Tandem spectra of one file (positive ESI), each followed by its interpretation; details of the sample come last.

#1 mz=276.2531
85.0651 27 C5H9O+
88.0762 58 C4H10NO+
99.0808 218 C6H11O+
118.0864 30 C5H12NO2+
122.0813 60 C4H12NO3+
123.1168 19 C9H15+
125.0962 51 C8H13O+
149.1324 19 C11H17+
228.2321 403 C14H30NO+
276.2530 999 C15H34NO3+ precursor
Assignment: Ion formula C15H34NO3+; adduct and structure open. Confidence 0.97. RT = 490 s

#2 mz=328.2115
95.0860 174 C7H11+
97.0652 738 C6H9O+
109.1016 215 C8H13+
111.0807 999 C7H11O+
113.0601 197 C6H9O2+
121.1012 157
123.0806 290
133.1017 151 C10H13+
137.0960 231
139.0754 746 C8H11O2+
Assignment: C17H30NO5+; most likely C17H26O5 as [M+NH4]+. No structure assigned. Confidence 0.93. RT = 491 s

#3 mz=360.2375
97.0652 999 C6H9O+
99.0445 942 C5H7O2+
99.0808 477 C6H11O+
113.0600 642 C6H9O2+
121.1014 467
123.0807 870
127.0755 587 C7H11O2+
185.0267 712
199.0422 483
325.2011 722 C18H29O5+
Assignment: C18H34NO6+; most likely C18H30O6 as [M+NH4]+. No structure assigned. Confidence 0.95. RT = 492 s

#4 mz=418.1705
93.0704 999 C7H9+
95.0860 173 C7H11+
97.0653 368 C6H9O+
99.0446 196 C5H7O2+
111.0808 363 C7H11O+
121.1012 134
123.0806 204
125.0600 174 C7H9O2+
171.0653 195 C8H11O4+
355.1390 470 C17H23O8+
Assignment: C18H28NO10+; most likely C18H24O10 as [M+NH4]+. No structure assigned. Confidence 0.72. RT = 493 s

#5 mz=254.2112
81.0704 191 C6H9+
93.0705 123 C7H9+
95.0860 313 C7H11+
109.1015 239 C8H13+
121.1012 170
135.1170 206 C10H15+
152.1434 212 C10H18N+
191.1796 141 C14H23+
208.2059 396 C14H26N+
254.2114 999 C15H28NO2+ precursor
Assignment: Ion formula C15H28NO2+; adduct and structure open. Confidence 0.99. RT = 526 s

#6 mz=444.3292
127.0561 54
140.0683 58 C5H11NNaO2+
184.0945 86 C7H15NNaO3+
200.0895 86 C7H15NNaO4+
275.1339 69
276.1418 999 C10H23NNaO6+
312.2507 175
355.2695 65
356.2770 326 C18H39NNaO4+
444.3288 46 C22H47NNaO6+ precursor
Assignment: Ion formula C22H47NNaO6+; adduct and structure open. This ion alone may not settle the call. Confidence 0.95. RT = 532 s

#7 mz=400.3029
155.0678 116 C6H12NaO3+
184.0944 52 C7H15NNaO3+
188.0893 27
200.0892 85 C7H15NNaO4+
231.1076 82
232.1154 999 C8H19NNaO5+
312.2506 52
355.2690 103
356.2769 220
400.3027 70 C20H43NNaO5+ precursor
Assignment: Ion formula C20H43NNaO5+; adduct and structure open. This ion alone may not settle the call. Confidence 0.95. RT = 534 s

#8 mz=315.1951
81.0705 478 C6H9+
93.0704 557 C7H9+
95.0860 547 C7H11+
117.0701 482 C9H9+
129.0700 579 C10H9+
155.0701 651
171.1168 999 C13H15+
251.1793 953 C19H23+
297.1848 829
315.1949 628 C20H27O3+ precursor
Assignment: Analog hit: Gitoxigenin | CC12CCC(O)CC1CCC1C2CCC2(C)C(C3=CC(=O)OC3)C(O)CC12O | [M+H-H2O]+ | delta -58.0419 | -C3H6O. That gives C20H27O3+. Treat the relationship as a lead only. RT = 535 s

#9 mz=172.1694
85.1017 7
88.0762 193 C4H10NO+
95.0858 7
100.0763 11 C5H10NO+
102.0918 108 C5H12NO+
107.9506 7
116.1072 32 C6H14NO+
130.9664 20
148.9772 22
172.1696 999 C10H22NO+ precursor
Assignment: C10H22NO+; most likely C10H21NO as [M+H]+. No structure assigned. Confidence 0.99. RT = 538 s.
Candidates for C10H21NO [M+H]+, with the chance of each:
Decanamide, CCCCCCCCCC(N)=O, p=12%
N,N-Dimethyloctanamide, CCCCCCCC(=O)N(C)C, p=7%
other, p=81%

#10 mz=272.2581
86.0606 62 C4H8NO+
88.0762 88 C4H10NO+
100.0762 148 C5H10NO+
104.0712 21
118.0865 27
212.2370 51 C14H30N+
254.2478 999 C16H32NO+
272.2584 550 C16H34NO2+ precursor
Assignment: Ion formula C16H34NO2+; adduct and structure open. May be an in-source fragment. Confidence 1.00. RT = 541 s

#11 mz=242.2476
81.0703 40 C6H9+
83.0859 31
88.0762 999 C4H10NO+
95.0859 85 C7H11+
97.1015 50 C7H13+
109.1015 67 C8H13+
189.1642 32
212.2372 137 C14H30N+
214.2169 34
242.2478 871 C15H32NO+ precursor
Assignment: Ion formula C15H32NO+; adduct and structure open. May be an in-source fragment. Confidence 1.00. RT = 543 s

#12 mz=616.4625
87.0447 64 C4H7O2+
89.0602 139 C4H9O2+
99.0810 45 C6H11O+
101.0965 61 C6H13O+
115.0756 174 C6H11O2+
117.0913 999 C6H13O2+
123.0807 56
133.0860 77 C6H13O3+
175.1329 423 C9H19O3+
233.1745 155 C12H25O4+
Assignment: PPG (10), CC(O)COC(C)COC(C)COC(C)COC(C)COC(C)COC(C)COC(C)COC(C)COC(C)CO or a close isomer (C30H62O11, [M+NH4]+). Class: Organooxygen compounds. Confidence 0.92. RT = 546 s.
Candidates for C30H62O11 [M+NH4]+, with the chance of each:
PPG (10), CC(O)COC(C)COC(C)COC(C)COC(C)COC(C)COC(C)COC(C)COC(C)COC(C)CO, p=46%
CC(O)COC(C)COC(C)COC(C)COC(C)COCC(C)OCC(C)OCC(C)OCC(C)OCC(C)O, p=10%
other, p=44%

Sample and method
Source given for the study: environmental samples
Instrument: Q Exactive
Sample metadata: method: positive mode
Title: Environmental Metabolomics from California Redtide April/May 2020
